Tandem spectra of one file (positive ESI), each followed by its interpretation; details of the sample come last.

{"SpectrumId": "S1", "Precursor": 551.5039, "Charge": "1+", "peak_mz": [57.0706, 67.0549, 69.0706, 71.0862, 81.0705, 83.0861, 85.1017, 95.0860, 97.1018, 109.1016, 123.1170, 214.8489, 239.2368, 551.5029], "abundance": [795, 183, 215, 786, 361, 371, 546, 614, 191, 375, 160, 94, 286, 999], "annotation": ["C4H9+", "C5H7+", "C5H9+", "C5H11+", "C6H9+", "C6H11+", "C6H13+", "C7H11+", "C7H13+", "C8H13+", "C9H15+", "", "", "C35H67O4+ (precursor)"]}
ID: The ion is C35H67O4+. Likely class: Glycerolipids. Elutes at 12.4 min.

{"SpectrumId": "S2", "Precursor": 815.7018, "Charge": "1+", "peak_mz": [86.0970, 125.0002, 184.0734, 197.0816], "abundance": [75, 41, 999, 27], "annotation": ["C5H12N+", "C2H6O4P+", "C5H15NO4P+", ""]}
ID: SM 42:1;O2, C47H95N2O6P, [M+H]+; sphingomyelin by its class-specific fragments. Only the total of carbons and double bonds is known. Elutes at 12.5 min.

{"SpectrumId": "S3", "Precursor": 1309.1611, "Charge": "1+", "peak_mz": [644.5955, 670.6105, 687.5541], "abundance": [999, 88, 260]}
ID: Not annotated. Elutes at 12.5 min.

{"SpectrumId": "S4", "Precursor": 794.6875, "Charge": "1+", "peak_mz": [252.2687, 264.2686, 282.2796, 368.3896, 614.6245, 616.6415, 632.6378], "abundance": [93, 999, 81, 21, 29, 37, 23], "annotation": ["C17H34N+", "C18H34N+", "C18H36NO+", "", "", "", ""]}
ID: Likely formula C48H93NO8 ([M+H-H2O]+, ion C48H92NO7+). Likely class: Sphingolipids. Elutes at 12.5 min.

{"SpectrumId": "S5", "Precursor": 812.6988, "Charge": "1+", "peak_mz": [60.9959, 184.0733, 252.2686, 264.2687, 282.2793, 614.6201, 616.6299, 632.6324], "abundance": [31, 283, 82, 999, 103, 30, 22, 55], "annotation": ["", "", "C17H34N+", "C18H34N+", "C18H36NO+", "", "", ""]}
ID: Lipid: HexCer 18:1;O2/24:0 (C48H93NO8, [M+H]+). Elutes at 12.5 min.

{"SpectrumId": "S6", "Precursor": 618.6193, "Charge": "1+", "peak_mz": [81.0703, 95.0860, 214.8390, 250.2533, 252.2691, 264.2688, 282.2792, 618.6182], "abundance": [24, 24, 51, 73, 101, 999, 156, 23], "annotation": ["", "", "", "C17H32N+", "C17H34N+", "C18H34N+", "C18H36NO+", "C41H80NO2+ (precursor)"]}
ID: [M+H-H2O]+ of Cer 18:1;O2/23:0, C41H81NO3 (rule-based lipid annotation). Elutes at 12.6 min.

{"SpectrumId": "S7", "Precursor": 624.6296, "Charge": "1+", "peak_mz": [57.0706, 60.0450, 67.0549, 81.0705, 83.0862, 95.0861, 109.1016, 214.7869, 266.2842, 284.2946, 302.3061, 340.3578, 588.6056, 606.6185], "abundance": [70, 174, 81, 111, 61, 136, 71, 90, 301, 504, 91, 328, 70, 999], "annotation": ["", "", "", "", "", "C7H11+", "C8H13+", "", "C18H36N+", "", "C18H40NO2+", "C22H46NO+", "", "C40H80NO2+"]}
ID: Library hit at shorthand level: Cer 40:0;O2 | C40H81NO3 | [M+H]+. Compound class: ceramide. Elutes at 12.6 min.

{"SpectrumId": "S8", "Precursor": 636.6295, "Charge": "1+", "peak_mz": [60.9755, 80.0605, 107.0856, 109.1017, 214.8444, 250.2528, 252.2682, 264.2685, 268.2650, 282.2794, 354.3756, 439.0294, 618.6224], "abundance": [33, 21, 21, 23, 168, 152, 110, 999, 23, 162, 39, 21, 29], "annotation": ["", "", "", "", "", "C17H32N+", "", "C18H34N+", "", "C18H36NO+", "", "", ""]}
ID: ceramide; Cer 18:1;O2/23:0; C41H81NO3; [M+H]+. Elutes at 12.7 min.

{"SpectrumId": "S9", "Precursor": 872.7094, "Charge": "1+", "peak_mz": [86.0970, 124.9997, 184.0734, 575.5059, 872.7221], "abundance": [78, 34, 999, 24, 39], "annotation": ["C5H12N+", "", "C5H15NO4P+", "", "C50H99NO8P+ (precursor)"]}
ID: PC 42:1, C50H98NO8P, [M+H]+; phosphatidylcholine by its class-specific fragments. Elutes at 12.7 min.

{"SpectrumId": "S10", "Precursor": 786.6022, "Charge": "1+", "peak_mz": [60.0812, 86.0970, 125.0001, 184.0733], "abundance": [22, 64, 34, 999], "annotation": ["", "C5H12N+", "", "C5H15NO4P+"]}
ID: PC 36:2, C44H84NO8P, [M+H]+; phosphatidylcholine by its class-specific fragments. Elutes at 12.7 min.

{"SpectrumId": "S11", "Precursor": 650.6450, "Charge": "1+", "peak_mz": [60.9909, 214.7796, 214.8011, 214.8221, 252.2686, 264.2688, 282.2794, 368.3896], "abundance": [23, 27, 66, 64, 107, 999, 147, 31], "annotation": ["", "", "", "", "C17H34N+", "C18H34N+", "C18H36NO+", ""]}
ID: [M+H]+ of Cer 18:1;O2/24:0, C42H83NO3 (rule-based lipid annotation). Elutes at 12.9 min.

{"SpectrumId": "S12", "Precursor": 632.6346, "Charge": "1+", "peak_mz": [214.8327, 214.8568, 252.2684, 264.2687, 282.2793, 368.3895, 614.6204], "abundance": [65, 35, 114, 999, 159, 21, 24], "annotation": ["", "", "", "C18H34N+", "C18H36NO+", "", ""]}
ID: [M+H-H2O]+ of Cer 18:1;O2/24:0, C42H83NO3 (rule-based lipid annotation). Elutes at 13.0 min.

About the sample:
Species: Mus musculus
Instrument: Thermo Q Exactive HF-X Orbitrap
Sample metadata: genotype: p53 K316P mutant; extract: water/methanol/MTBE liquid-liquid partition; material: liver; strain: C57BL/6J; method: reversed phase C18 lipidomics, positive/negative switching; experimental factor(s): p53 K316P m/m
Project: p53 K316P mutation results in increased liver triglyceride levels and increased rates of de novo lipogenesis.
